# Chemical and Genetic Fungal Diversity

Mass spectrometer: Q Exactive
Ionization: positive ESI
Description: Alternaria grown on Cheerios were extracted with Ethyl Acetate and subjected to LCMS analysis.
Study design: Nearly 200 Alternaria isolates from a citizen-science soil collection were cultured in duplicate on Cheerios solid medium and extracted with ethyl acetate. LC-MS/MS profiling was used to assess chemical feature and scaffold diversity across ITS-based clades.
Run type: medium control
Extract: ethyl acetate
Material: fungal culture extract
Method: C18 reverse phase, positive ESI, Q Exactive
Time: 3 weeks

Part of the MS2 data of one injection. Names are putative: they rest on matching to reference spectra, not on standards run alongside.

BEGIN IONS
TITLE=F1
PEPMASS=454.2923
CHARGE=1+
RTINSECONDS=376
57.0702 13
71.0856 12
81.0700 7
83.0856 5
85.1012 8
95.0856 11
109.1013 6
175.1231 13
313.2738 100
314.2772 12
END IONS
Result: Level 3: LPE 16:0 | C21H44NO7P | [M+H]+. Branching and the place of the chain on the backbone are not determined.
Assigned peaks: 57.0702 C4H9+; 71.0856 C5H11+; 81.0700 C6H9+; 83.0856 C6H11+; 85.1012 C6H13+; 95.0856 C7H11+; 109.1013 C8H13+; 313.2738 C19H37O3+

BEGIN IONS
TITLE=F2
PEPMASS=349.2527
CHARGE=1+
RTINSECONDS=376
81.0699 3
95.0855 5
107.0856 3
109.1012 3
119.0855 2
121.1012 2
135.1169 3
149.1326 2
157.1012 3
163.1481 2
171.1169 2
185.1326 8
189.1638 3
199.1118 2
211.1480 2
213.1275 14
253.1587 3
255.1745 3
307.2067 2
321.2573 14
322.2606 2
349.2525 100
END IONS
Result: Composition C25H33O+; not identified further.
Assigned peaks: 81.0699 C6H9+; 95.0855 C7H11+; 107.0856 C8H11+; 109.1012 C8H13+; 119.0855 C9H11+; 121.1012 C9H13+; 135.1169 C10H15+; 149.1326 C11H17+; 157.1012 C12H13+; 163.1481 C12H19+; 171.1169 C13H15+; 185.1326 C14H17+; 189.1638 C14H21+; 199.1118 C14H15O+; 211.1480 C16H19+; 213.1275 C15H17O+; 253.1587 C18H21O+ (loss of C7H12); 255.1745 C18H23O+ (loss of C7H10); 307.2067 C22H27O+ (loss of C3H6); 321.2573 C24H33+ (loss of CO); 349.2525 precursor

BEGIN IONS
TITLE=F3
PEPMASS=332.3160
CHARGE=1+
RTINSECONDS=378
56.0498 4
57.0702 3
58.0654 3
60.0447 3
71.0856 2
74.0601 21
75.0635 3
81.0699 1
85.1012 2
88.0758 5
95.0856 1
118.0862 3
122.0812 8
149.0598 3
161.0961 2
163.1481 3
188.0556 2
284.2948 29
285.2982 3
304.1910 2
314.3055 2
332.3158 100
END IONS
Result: Tentative composition C19H42NO3+.
Assigned peaks: 56.0498 C3H6N+; 57.0702 C4H9+; 58.0654 C3H8N+; 60.0447 C2H6NO+; 71.0856 C5H11+; 74.0601 C3H8NO+; 81.0699 C6H9+; 85.1012 C6H13+; 88.0758 C4H10NO+; 95.0856 C7H11+; 118.0862 C5H12NO2+; 122.0812 C4H12NO3+; 163.1481 C12H19+; 284.2948 C18H38NO+ (loss of CH4O2); 314.3055 C19H40NO2+ (loss of H2O); 332.3158 precursor

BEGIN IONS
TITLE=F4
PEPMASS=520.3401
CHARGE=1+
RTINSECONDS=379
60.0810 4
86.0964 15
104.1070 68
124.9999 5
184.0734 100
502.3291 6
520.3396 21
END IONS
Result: Lipid: LPC 18:2 (C26H50NO7P, [M+H]+).
Assigned peaks: 60.0810 C3H10N+; 86.0964 C5H12N+; 104.1070 C5H14NO+; 124.9999 C2H6O4P+; 184.0734 C5H15NO4P+; 502.3291 C26H49NO6P+ (loss of H2O); 520.3396 precursor

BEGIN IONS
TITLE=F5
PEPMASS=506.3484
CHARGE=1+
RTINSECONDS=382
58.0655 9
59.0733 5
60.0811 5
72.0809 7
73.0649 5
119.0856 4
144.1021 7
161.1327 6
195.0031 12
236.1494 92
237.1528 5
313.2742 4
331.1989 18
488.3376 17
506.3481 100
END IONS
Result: Level 3: LDGTS 19:5 | C29H47NO6 | [M+H]+.
Assigned peaks: 58.0655 C3H8N+; 72.0809 C4H10N+; 73.0649 C4H9O+; 119.0856 C9H11+; 144.1021 C7H14NO2+; 161.1327 C12H17+; 236.1494 C10H22NO5+; 313.2742 C19H37O3+; 488.3376 C29H46NO5+ (loss of H2O); 506.3481 precursor

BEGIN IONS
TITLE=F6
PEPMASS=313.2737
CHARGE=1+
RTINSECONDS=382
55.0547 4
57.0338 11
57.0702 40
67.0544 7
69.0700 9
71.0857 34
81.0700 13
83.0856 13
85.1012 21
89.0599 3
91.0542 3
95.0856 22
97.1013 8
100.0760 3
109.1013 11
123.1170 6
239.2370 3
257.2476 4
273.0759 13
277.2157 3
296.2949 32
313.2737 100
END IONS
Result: Composition C19H37O3+; not identified further.
Assigned peaks: 55.0547 C4H7+; 57.0338 C3H5O+; 57.0702 C4H9+; 67.0544 C5H7+; 69.0700 C5H9+; 71.0857 C5H11+; 81.0700 C6H9+; 83.0856 C6H11+; 85.1012 C6H13+; 91.0542 C7H7+; 95.0856 C7H11+; 97.1013 C7H13+; 109.1013 C8H13+; 123.1170 C9H15+; 239.2370 C16H31O+ (loss of C3H6O2); 257.2476 C16H33O2+ (loss of C3H4O); 313.2737 precursor

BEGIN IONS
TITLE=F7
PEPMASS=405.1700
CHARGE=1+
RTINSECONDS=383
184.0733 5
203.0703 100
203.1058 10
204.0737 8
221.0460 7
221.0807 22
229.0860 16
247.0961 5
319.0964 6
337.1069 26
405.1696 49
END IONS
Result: Composition C25H25O5+; not identified further.
Assigned peaks: 203.0703 C12H11O3+; 203.1058 C13H15O2+; 221.0807 C12H13O4+; 229.0860 C14H13O3+; 247.0961 C14H15O4+; 319.0964 C20H15O4+ (loss of C5H10O); 337.1069 C20H17O5+ (loss of C5H8); 405.1696 precursor

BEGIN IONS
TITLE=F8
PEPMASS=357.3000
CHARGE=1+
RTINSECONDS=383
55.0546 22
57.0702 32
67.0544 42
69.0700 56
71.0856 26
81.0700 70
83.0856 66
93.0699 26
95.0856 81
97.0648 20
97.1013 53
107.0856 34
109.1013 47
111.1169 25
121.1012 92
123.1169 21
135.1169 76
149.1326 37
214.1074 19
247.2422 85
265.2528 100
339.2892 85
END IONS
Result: Lipid MG 18:1 (C21H40O4, [M+H]+), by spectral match. Belongs to monoacylglycerol.
Assigned peaks: 55.0546 C4H7+; 57.0702 C4H9+; 67.0544 C5H7+; 69.0700 C5H9+; 71.0856 C5H11+; 81.0700 C6H9+; 83.0856 C6H11+; 93.0699 C7H9+; 95.0856 C7H11+; 97.0648 C6H9O+; 97.1013 C7H13+; 107.0856 C8H11+; 109.1013 C8H13+; 111.1169 C8H15+; 121.1012 C9H13+; 123.1169 C9H15+; 135.1169 C10H15+; 149.1326 C11H17+; 247.2422 C18H31+; 265.2528 C18H33O+ (loss of C3H8O3); 339.2892 C21H39O3+ (loss of H2O)

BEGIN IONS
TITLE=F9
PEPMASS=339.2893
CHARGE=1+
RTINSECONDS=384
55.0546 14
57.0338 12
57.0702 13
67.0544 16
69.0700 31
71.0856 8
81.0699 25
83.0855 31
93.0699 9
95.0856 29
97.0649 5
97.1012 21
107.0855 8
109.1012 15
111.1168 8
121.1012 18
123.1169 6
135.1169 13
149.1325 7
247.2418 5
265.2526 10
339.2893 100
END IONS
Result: Composition C21H39O3+; not identified further. Likely class: Glycerolipids.
Assigned peaks: 55.0546 C4H7+; 57.0338 C3H5O+; 57.0702 C4H9+; 67.0544 C5H7+; 69.0700 C5H9+; 71.0856 C5H11+; 81.0699 C6H9+; 83.0855 C6H11+; 93.0699 C7H9+; 95.0856 C7H11+; 97.0649 C6H9O+; 97.1012 C7H13+; 107.0855 C8H11+; 109.1012 C8H13+; 111.1168 C8H15+; 121.1012 C9H13+; 123.1169 C9H15+; 135.1169 C10H15+; 149.1325 C11H17+; 247.2418 C18H31+ (loss of C3H8O3); 265.2526 C18H33O+ (loss of C3H6O2); 339.2893 precursor

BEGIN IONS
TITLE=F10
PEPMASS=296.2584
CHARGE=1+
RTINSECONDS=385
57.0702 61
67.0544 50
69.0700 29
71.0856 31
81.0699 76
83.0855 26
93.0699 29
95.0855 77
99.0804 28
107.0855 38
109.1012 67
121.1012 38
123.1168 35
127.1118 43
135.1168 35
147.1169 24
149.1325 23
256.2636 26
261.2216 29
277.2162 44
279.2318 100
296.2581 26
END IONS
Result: Composition C18H34NO2+; not identified further.
Assigned peaks: 57.0702 C4H9+; 67.0544 C5H7+; 69.0700 C5H9+; 71.0856 C5H11+; 81.0699 C6H9+; 83.0855 C6H11+; 93.0699 C7H9+; 95.0855 C7H11+; 99.0804 C6H11O+; 107.0855 C8H11+; 109.1012 C8H13+; 121.1012 C9H13+; 123.1168 C9H15+; 127.1118 C8H15O+; 135.1168 C10H15+; 147.1169 C11H15+; 149.1325 C11H17+; 261.2216 C18H29O+ (loss of H2O + NH3); 279.2318 C18H31O2+ (loss of NH3); 296.2581 precursor

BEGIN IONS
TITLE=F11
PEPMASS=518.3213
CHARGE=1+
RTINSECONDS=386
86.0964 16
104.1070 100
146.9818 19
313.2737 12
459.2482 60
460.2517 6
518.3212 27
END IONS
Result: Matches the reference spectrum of LPC 16:0: C24H50NO7P, ion [M+Na]+.
Assigned peaks: 86.0964 C5H12N+; 104.1070 C5H14NO+; 146.9818 C2H5NaO4P+; 313.2737 C19H37O3+; 459.2482 C21H41NaO7P+ (loss of C3H9N); 518.3212 precursor

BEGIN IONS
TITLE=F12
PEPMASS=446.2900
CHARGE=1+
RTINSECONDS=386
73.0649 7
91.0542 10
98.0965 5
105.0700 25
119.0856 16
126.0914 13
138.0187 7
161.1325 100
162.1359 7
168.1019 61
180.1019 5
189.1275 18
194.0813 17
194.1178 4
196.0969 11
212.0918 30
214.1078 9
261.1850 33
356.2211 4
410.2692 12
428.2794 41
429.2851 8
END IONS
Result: Composition C26H40NO5+; not identified further.
Assigned peaks: 73.0649 C4H9O+; 91.0542 C7H7+; 98.0965 C6H12N+; 105.0700 C8H9+; 119.0856 C9H11+; 126.0914 C7H12NO+; 138.0187 C6H4NO3+; 161.1325 C12H17+; 168.1019 C9H14NO2+; 180.1019 C10H14NO2+; 189.1275 C13H17O+; 194.0813 C10H12NO3+; 194.1178 C11H16NO2+; 196.0969 C10H14NO3+; 212.0918 C10H14NO4+; 214.1078 C10H16NO4+; 261.1850 C17H25O2+; 356.2211 C22H30NO3+ (loss of C4H10O2); 410.2692 C26H36NO3+ (loss of 2 H2O); 428.2794 C26H38NO4+ (loss of H2O)

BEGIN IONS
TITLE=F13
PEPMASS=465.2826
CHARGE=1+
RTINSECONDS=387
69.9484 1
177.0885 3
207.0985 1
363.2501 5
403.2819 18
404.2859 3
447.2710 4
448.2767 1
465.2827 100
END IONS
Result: Ion C24H42NaO7+, likely [M+Na]+ of C24H42O7; structure open.
Assigned peaks: 177.0885 C9H14NaO2+; 207.0985 C10H16NaO3+; 363.2501 C20H36NaO4+; 403.2819 C23H40NaO4+ (loss of CH2O3); 447.2710 C24H40NaO6+ (loss of H2O); 465.2827 precursor

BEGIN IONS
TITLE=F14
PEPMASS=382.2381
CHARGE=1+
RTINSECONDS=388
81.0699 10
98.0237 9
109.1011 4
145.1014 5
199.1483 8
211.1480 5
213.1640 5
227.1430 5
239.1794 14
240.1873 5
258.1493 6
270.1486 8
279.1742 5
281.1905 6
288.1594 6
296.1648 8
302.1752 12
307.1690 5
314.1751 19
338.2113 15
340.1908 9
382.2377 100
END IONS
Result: Composition C24H32NO3+; not identified further.
Assigned peaks: 81.0699 C6H9+; 98.0237 C4H4NO2+; 109.1011 C8H13+; 145.1014 C11H13+; 199.1483 C15H19+; 211.1480 C16H19+; 213.1640 C16H21+; 227.1430 C16H19O+; 239.1794 C18H23+; 240.1873 C18H24+•; 258.1493 C16H20NO2+; 270.1486 C17H20NO2+; 279.1742 C20H23O+; 281.1905 C20H25O+; 288.1594 C17H22NO3+ (loss of C7H10); 296.1648 C19H22NO2+ (loss of C5H10O); 302.1752 C18H24NO3+ (loss of C6H8); 307.1690 C21H23O2+ (loss of C3H9NO); 314.1751 C19H24NO3+ (loss of C5H8); 338.2113 C22H28NO2+ (loss of C2H4O); 340.1908 C21H26NO3+ (loss of C3H6); 382.2377 precursor

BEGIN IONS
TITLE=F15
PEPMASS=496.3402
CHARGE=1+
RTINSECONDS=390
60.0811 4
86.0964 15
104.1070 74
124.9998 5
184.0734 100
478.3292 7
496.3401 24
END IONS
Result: Lipid: LPC 16:0 (C24H50NO7P, [M+H]+).
Assigned peaks: 60.0811 C3H10N+; 86.0964 C5H12N+; 104.1070 C5H14NO+; 124.9998 C2H6O4P+; 184.0734 C5H15NO4P+; 478.3292 C24H49NO6P+ (loss of H2O); 496.3401 precursor

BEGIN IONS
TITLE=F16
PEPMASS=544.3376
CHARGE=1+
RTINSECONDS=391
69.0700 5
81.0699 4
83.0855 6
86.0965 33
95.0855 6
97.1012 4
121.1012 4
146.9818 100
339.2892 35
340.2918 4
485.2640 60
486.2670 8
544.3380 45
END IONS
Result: Lipid LPC 18:1 (C26H52NO7P, [M+Na]+); chains and positions are not fixed.
Assigned peaks: 69.0700 C5H9+; 81.0699 C6H9+; 83.0855 C6H11+; 86.0965 C5H12N+; 95.0855 C7H11+; 97.1012 C7H13+; 121.1012 C9H13+; 146.9818 C2H5NaO4P+; 339.2892 C21H39O3+; 485.2640 C23H43NaO7P+ (loss of C3H9N); 544.3380 precursor

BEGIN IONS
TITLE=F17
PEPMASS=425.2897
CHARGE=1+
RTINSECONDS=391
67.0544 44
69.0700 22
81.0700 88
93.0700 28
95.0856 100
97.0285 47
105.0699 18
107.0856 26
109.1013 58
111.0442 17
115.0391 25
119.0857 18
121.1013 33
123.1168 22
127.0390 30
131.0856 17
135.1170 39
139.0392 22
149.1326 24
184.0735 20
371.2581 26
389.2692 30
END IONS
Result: Composition C24H41O6+; not identified further.
Assigned peaks: 67.0544 C5H7+; 69.0700 C5H9+; 81.0700 C6H9+; 93.0700 C7H9+; 95.0856 C7H11+; 97.0285 C5H5O2+; 105.0699 C8H9+; 107.0856 C8H11+; 109.1013 C8H13+; 111.0442 C6H7O2+; 115.0391 C5H7O3+; 119.0857 C9H11+; 121.1013 C9H13+; 123.1168 C9H15+; 127.0390 C6H7O3+; 131.0856 C10H11+; 135.1170 C10H15+; 139.0392 C7H7O3+; 149.1326 C11H17+; 184.0735 C9H12O4+•; 371.2581 C24H35O3+ (loss of 3 H2O); 389.2692 C24H37O4+ (loss of 2 H2O)

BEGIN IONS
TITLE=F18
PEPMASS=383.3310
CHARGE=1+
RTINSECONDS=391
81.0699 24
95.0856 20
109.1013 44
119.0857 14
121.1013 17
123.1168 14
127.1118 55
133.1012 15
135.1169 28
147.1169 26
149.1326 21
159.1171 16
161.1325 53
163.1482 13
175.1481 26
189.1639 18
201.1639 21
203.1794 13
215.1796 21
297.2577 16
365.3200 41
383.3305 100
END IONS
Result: Composition C27H43O+; not identified further. Likely class: Steroids and steroid derivatives.
Assigned peaks: 81.0699 C6H9+; 95.0856 C7H11+; 109.1013 C8H13+; 119.0857 C9H11+; 121.1013 C9H13+; 123.1168 C9H15+; 127.1118 C8H15O+; 133.1012 C10H13+; 135.1169 C10H15+; 147.1169 C11H15+; 149.1326 C11H17+; 159.1171 C12H15+; 161.1325 C12H17+; 163.1482 C12H19+; 175.1481 C13H19+; 189.1639 C14H21+; 201.1639 C15H21+; 203.1794 C15H23+; 215.1796 C16H23+; 297.2577 C22H33+ (loss of C5H10O); 365.3200 C27H41+ (loss of H2O); 383.3305 precursor
Chance of each structure for C27H44O2 [M+H-H2O]+: 24-oxocholesterol (LMST01010133), CC(C)C(=O)CCC(C)C1CCC2C3CC=C4CC(O)CCC4(C)C3CCC12C, p=0.11; something else, p=0.89

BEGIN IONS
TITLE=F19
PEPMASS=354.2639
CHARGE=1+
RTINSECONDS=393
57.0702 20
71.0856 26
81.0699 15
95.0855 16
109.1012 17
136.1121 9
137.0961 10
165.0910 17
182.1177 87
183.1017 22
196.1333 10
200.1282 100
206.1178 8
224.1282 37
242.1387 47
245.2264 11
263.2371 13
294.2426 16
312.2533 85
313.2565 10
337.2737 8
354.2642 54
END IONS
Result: Composition C20H36NO4+; not identified further.
Assigned peaks: 57.0702 C4H9+; 71.0856 C5H11+; 81.0699 C6H9+; 95.0855 C7H11+; 109.1012 C8H13+; 136.1121 C9H14N+; 137.0961 C9H13O+; 165.0910 C10H13O2+; 182.1177 C10H16NO2+; 183.1017 C10H15O3+; 196.1333 C11H18NO2+; 200.1282 C10H18NO3+; 224.1282 C12H18NO3+; 242.1387 C12H20NO4+; 245.2264 C18H29+; 263.2371 C18H31O+ (loss of C2H5NO3); 294.2426 C18H32NO2+ (loss of C2H4O2); 312.2533 C18H34NO3+ (loss of C2H2O); 354.2642 precursor

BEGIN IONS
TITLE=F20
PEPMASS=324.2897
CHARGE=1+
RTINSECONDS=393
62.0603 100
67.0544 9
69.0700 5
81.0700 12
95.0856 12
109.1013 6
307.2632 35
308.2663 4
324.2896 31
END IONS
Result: Lipid NAE 18:2 (C20H37NO2, [M+H]+); chains and positions are not fixed.
Assigned peaks: 62.0603 C2H8NO+; 67.0544 C5H7+; 69.0700 C5H9+; 81.0700 C6H9+; 95.0856 C7H11+; 109.1013 C8H13+; 307.2632 C20H35O2+ (loss of NH3); 324.2896 precursor

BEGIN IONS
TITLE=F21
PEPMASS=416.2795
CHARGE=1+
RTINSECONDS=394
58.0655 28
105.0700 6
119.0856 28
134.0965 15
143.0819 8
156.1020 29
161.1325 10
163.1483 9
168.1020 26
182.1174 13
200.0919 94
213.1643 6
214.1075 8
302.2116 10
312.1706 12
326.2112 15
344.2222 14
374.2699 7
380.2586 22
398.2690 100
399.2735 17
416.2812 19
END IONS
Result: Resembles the [M+H]+ spectrum of a known compound (CCC(C)c1c(O)c(C(=O)C2C3C(C)CC(C)CC3C=CC2C2(C)OC2C)c(O)n1C, m/z 430.2952); the precursor differs by -CH2. Ion C25H38NO4+, neutral C25H37NO4. Probably one CH2 fewer (demethylated form or lower homolog); the site is not known. The link is tentative.
Assigned peaks: 105.0700 C8H9+; 119.0856 C9H11+; 156.1020 C8H14NO2+; 161.1325 C12H17+; 163.1483 C12H19+; 168.1020 C9H14NO2+; 182.1174 C10H16NO2+; 200.0919 C9H14NO4+; 213.1643 C16H21+; 214.1075 C10H16NO4+; 302.2116 C19H28NO2+; 326.2112 C21H28NO2+ (loss of C4H10O2); 344.2222 C21H30NO3+ (loss of C4H8O); 374.2699 C23H36NO3+ (loss of C2H2O); 380.2586 C25H34NO2+ (loss of 2 H2O); 398.2690 C25H36NO3+ (loss of H2O); 416.2812 precursor

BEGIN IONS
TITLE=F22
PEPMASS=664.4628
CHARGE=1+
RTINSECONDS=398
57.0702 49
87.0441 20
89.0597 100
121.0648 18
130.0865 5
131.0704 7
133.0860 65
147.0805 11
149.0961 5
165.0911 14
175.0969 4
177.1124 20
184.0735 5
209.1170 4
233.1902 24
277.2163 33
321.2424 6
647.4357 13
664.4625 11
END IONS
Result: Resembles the [M+NH4]+ spectrum of Nonoxynol-9 (CCCCCCCCCc1ccc(OCCOCCOCCOCCOCCOCCOCCOCCOCCO)cc1, m/z 634.4525); the precursor differs by +CH2O. Likely C34H62O11, observed as [M+NH4]+. Treat the relationship as a lead only.
Assigned peaks: 57.0702 C4H9+; 87.0441 C4H7O2+; 89.0597 C4H9O2+; 121.0648 C8H9O+; 131.0704 C6H11O3+; 133.0860 C6H13O3+; 147.0805 C10H11O+; 149.0961 C10H13O+; 165.0911 C10H13O2+; 175.0969 C8H15O4+; 177.1124 C8H17O4+; 209.1170 C12H17O3+; 277.2163 C18H29O2+; 321.2424 C20H33O3+; 647.4357 C34H63O11+ (loss of NH3); 664.4625 precursor

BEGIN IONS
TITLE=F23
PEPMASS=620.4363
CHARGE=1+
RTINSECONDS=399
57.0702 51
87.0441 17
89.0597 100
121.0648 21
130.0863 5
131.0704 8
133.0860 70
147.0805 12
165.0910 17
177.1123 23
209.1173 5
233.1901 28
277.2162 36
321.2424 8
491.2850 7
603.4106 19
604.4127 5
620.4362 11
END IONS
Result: Composition C32H62NO10+; not identified further.
Assigned peaks: 57.0702 C4H9+; 87.0441 C4H7O2+; 89.0597 C4H9O2+; 121.0648 C8H9O+; 131.0704 C6H11O3+; 133.0860 C6H13O3+; 147.0805 C10H11O+; 165.0910 C10H13O2+; 177.1123 C8H17O4+; 209.1173 C12H17O3+; 233.1901 C16H25O+; 277.2162 C18H29O2+; 321.2424 C20H33O3+; 491.2850 C24H43O10+; 603.4106 C32H59O10+ (loss of NH3); 620.4362 precursor

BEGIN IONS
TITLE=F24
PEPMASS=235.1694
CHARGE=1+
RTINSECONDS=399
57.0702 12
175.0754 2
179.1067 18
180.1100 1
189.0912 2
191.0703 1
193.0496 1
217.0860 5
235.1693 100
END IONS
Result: Ion C15H23O2+, likely [M+H]+ of C15H22O2; structure open.
Assigned peaks: 57.0702 C4H9+; 179.1067 C11H15O2+ (loss of C4H8); 235.1693 precursor
Chance of each structure for C15H22O2 [M+H]+: 3,5-Ditert-butyl-4-hydroxybenzaldehyde, CC(C)(C)c1cc(C=O)cc(C(C)(C)C)c1O, p=0.38; 3,5-Di-tert-butylsalicylaldehyde, CC(C)(C)c1cc(C=O)c(O)c(C(C)(C)C)c1, p=0.19; 3,5-Di-tert-butylbenzoic acid, CC(C)(C)c1cc(C(=O)O)cc(C(C)(C)C)c1, p=0.04; something else, p=0.39

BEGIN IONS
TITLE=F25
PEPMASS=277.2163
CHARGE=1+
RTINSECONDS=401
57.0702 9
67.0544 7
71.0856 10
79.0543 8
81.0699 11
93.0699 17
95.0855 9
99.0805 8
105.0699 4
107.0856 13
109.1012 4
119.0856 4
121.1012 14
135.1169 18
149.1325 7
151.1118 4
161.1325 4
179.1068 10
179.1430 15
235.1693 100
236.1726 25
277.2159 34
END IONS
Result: Composition C18H29O2+; not identified further. Possibly formed in the source.
Assigned peaks: 57.0702 C4H9+; 67.0544 C5H7+; 71.0856 C5H11+; 79.0543 C6H7+; 81.0699 C6H9+; 93.0699 C7H9+; 95.0855 C7H11+; 99.0805 C6H11O+; 105.0699 C8H9+; 107.0856 C8H11+; 109.1012 C8H13+; 119.0856 C9H11+; 121.1012 C9H13+; 135.1169 C10H15+; 149.1325 C11H17+; 151.1118 C10H15O+; 161.1325 C12H17+; 179.1068 C11H15O2+ (loss of C7H14); 179.1430 C12H19O+ (loss of C6H10O); 235.1693 C15H23O2+ (loss of C3H6); 277.2159 precursor
